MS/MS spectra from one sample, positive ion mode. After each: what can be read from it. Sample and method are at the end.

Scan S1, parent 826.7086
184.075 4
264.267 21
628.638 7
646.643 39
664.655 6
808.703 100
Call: C49H96NO8+; most likely C49H95NO8 as [M+H]+. No structure assigned. Likely class: Sphingolipids. Retention time: 515 s.
Peaks:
  184.075: C12H10NO+
  264.267: C18H34N+
  628.638: C43H82NO+
  646.643: C47H82+•
  808.703: C49H94NO7+ (loss of H2O)

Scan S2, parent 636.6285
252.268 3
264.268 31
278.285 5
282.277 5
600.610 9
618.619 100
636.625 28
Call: Cer 18:1;O2/23:0, C41H81NO3, [M+H]+; ceramide by its class-specific fragments. Retention time: 517 s.
Peaks:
  264.268: C18H34N+
  278.285: C19H36N+
  600.610: C41H78NO+ (loss of 2 H2O)
  618.619: C41H80NO2+ (loss of H2O)
  636.625: precursor

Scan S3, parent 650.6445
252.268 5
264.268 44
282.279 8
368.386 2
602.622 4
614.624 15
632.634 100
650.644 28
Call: Fragments are those of a ceramide. Mass fits Cer 18:1;O2/24:0, C42H83NO3, as [M+H]+. Retention time: 532 s.
Peaks:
  252.268: C17H34N+
  264.268: C18H34N+
  282.279: C18H36NO+
  614.624: C42H80NO+ (loss of 2 H2O)
  632.634: C42H82NO2+ (loss of H2O)
  650.644: precursor

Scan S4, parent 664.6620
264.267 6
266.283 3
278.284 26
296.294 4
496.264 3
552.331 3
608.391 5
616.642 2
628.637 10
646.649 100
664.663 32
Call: C43H86NO3+; most likely C43H85NO3 as [M+H]+. No structure assigned. Retention time: 542 s.
Peaks:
  264.267: C18H34N+
  278.284: C19H36N+
  628.637: C43H82NO+ (loss of 2 H2O)
  646.649: C43H84NO2+ (loss of H2O)
  664.663: precursor

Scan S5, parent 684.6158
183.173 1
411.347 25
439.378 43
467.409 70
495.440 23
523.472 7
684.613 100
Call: Lipid: TG 38:0 (C41H78O6, [M+NH4]+). Only the total of carbons and double bonds is known. Retention time: 545 s.
Peaks:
  411.347: C25H47O4+
  439.378: C27H51O4+
  467.409: C29H55O4+
  495.440: C31H59O4+
  523.472: C33H63O4+
  684.613: precursor

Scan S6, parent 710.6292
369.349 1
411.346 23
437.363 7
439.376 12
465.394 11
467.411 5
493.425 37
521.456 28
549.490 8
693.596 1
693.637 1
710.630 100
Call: Level 3: TG 40:1 | C43H80O6 | [M+NH4]+. Retention time: 547 s.
Peaks:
  411.346: C25H47O4+
  437.363: C27H49O4+
  439.376: C27H51O4+
  465.394: C29H53O4+
  467.411: C29H55O4+
  493.425: C31H57O4+
  521.456: C33H61O4+
  549.490: C35H65O4+
  710.630: precursor

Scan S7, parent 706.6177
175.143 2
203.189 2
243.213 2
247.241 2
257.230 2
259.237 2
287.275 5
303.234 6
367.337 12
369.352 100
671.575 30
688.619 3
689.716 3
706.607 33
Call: [M+NH4]+ of CE 20:4;O, C47H76O3. Retention time: 555 s.
Peaks:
  287.275: C21H35+
  303.234: C20H31O2+
  367.337: C27H43+
  369.352: C27H45+
  671.575: C47H75O2+ (loss of H2O + NH3)
  706.607: precursor

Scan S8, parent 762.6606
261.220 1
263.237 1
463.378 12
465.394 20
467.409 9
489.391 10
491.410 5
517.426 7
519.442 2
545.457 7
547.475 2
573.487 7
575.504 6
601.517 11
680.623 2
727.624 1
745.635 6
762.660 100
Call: Lipid: TG 44:3 (C47H84O6, [M+NH4]+). Retention time: 558 s.
Peaks:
  261.220: C18H29O+
  463.378: C29H51O4+
  465.394: C29H53O4+
  467.409: C29H55O4+
  489.391: C31H53O4+
  491.410: C31H55O4+
  517.426: C33H57O4+
  519.442: C33H59O4+
  545.457: C35H61O4+
  547.475: C35H63O4+
  573.487: C37H65O4+
  575.504: C37H67O4+
  601.517: C39H69O4+
  680.623: C42H82NO5+ (loss of C5H6O)
  727.624: C47H83O5+ (loss of H2O + NH3)
  745.635: C47H85O6+ (loss of NH3)
  762.660: precursor

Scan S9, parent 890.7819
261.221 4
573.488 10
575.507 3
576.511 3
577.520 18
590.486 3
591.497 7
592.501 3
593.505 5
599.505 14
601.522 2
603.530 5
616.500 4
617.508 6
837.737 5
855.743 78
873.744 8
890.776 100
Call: C55H104NO7+; most likely C55H100O7 as [M+NH4]+. No structure assigned. Likely class: Glycerolipids. Retention time: 560 s.
Peaks:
  261.221: C18H29O+
  573.488: C37H65O4+
  575.507: C37H67O4+
  577.520: C37H69O4+
  591.497: C37H67O5+
  837.737: C55H97O5+ (loss of 2 H2O + NH3)
  855.743: C55H99O6+ (loss of H2O + NH3)
  890.776: precursor

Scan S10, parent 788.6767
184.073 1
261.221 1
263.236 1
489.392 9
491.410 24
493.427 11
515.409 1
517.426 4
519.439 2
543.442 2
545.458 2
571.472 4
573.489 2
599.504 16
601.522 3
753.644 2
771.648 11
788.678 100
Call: Level 3: TG 46:4 | C49H86O6 | [M+NH4]+. Retention time: 562 s.
Peaks:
  489.392: C31H53O4+
  491.410: C31H55O4+
  493.427: C31H57O4+
  517.426: C33H57O4+
  519.439: C33H59O4+
  543.442: C35H59O4+
  545.458: C35H61O4+
  571.472: C37H63O4+
  573.489: C37H65O4+
  599.504: C39H67O4+
  601.522: C39H69O4+
  753.644: C49H85O5+ (loss of H2O + NH3)
  771.648: C49H87O6+ (loss of NH3)
  788.678: precursor

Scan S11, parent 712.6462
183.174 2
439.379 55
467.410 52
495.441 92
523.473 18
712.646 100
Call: Lipid: TG 40:0 (C43H82O6, [M+NH4]+). Retention time: 565 s.
Peaks:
  439.379: C27H51O4+
  467.410: C29H55O4+
  495.441: C31H59O4+
  523.473: C33H63O4+
  712.646: precursor

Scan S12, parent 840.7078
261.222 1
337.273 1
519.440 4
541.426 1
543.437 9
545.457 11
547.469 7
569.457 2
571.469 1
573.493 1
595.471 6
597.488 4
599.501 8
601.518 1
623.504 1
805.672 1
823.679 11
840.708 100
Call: triacylglycerol; TG 50:6; C53H90O6; [M+NH4]+. Retention time: 573 s.
Peaks:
  261.222: C18H29O+
  337.273: C21H37O3+
  519.440: C33H59O4+
  541.426: C35H57O4+
  545.457: C35H61O4+
  547.469: C35H63O4+
  569.457: C37H61O4+
  571.469: C37H63O4+
  595.471: C39H63O4+
  597.488: C39H65O4+
  599.501: C39H67O4+
  601.518: C39H69O4+
  623.504: C41H67O4+
  805.672: C53H89O5+ (loss of H2O + NH3)
  823.679: C53H91O6+ (loss of NH3)
  840.708: precursor

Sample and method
Run details: run type: pooled QC
Study: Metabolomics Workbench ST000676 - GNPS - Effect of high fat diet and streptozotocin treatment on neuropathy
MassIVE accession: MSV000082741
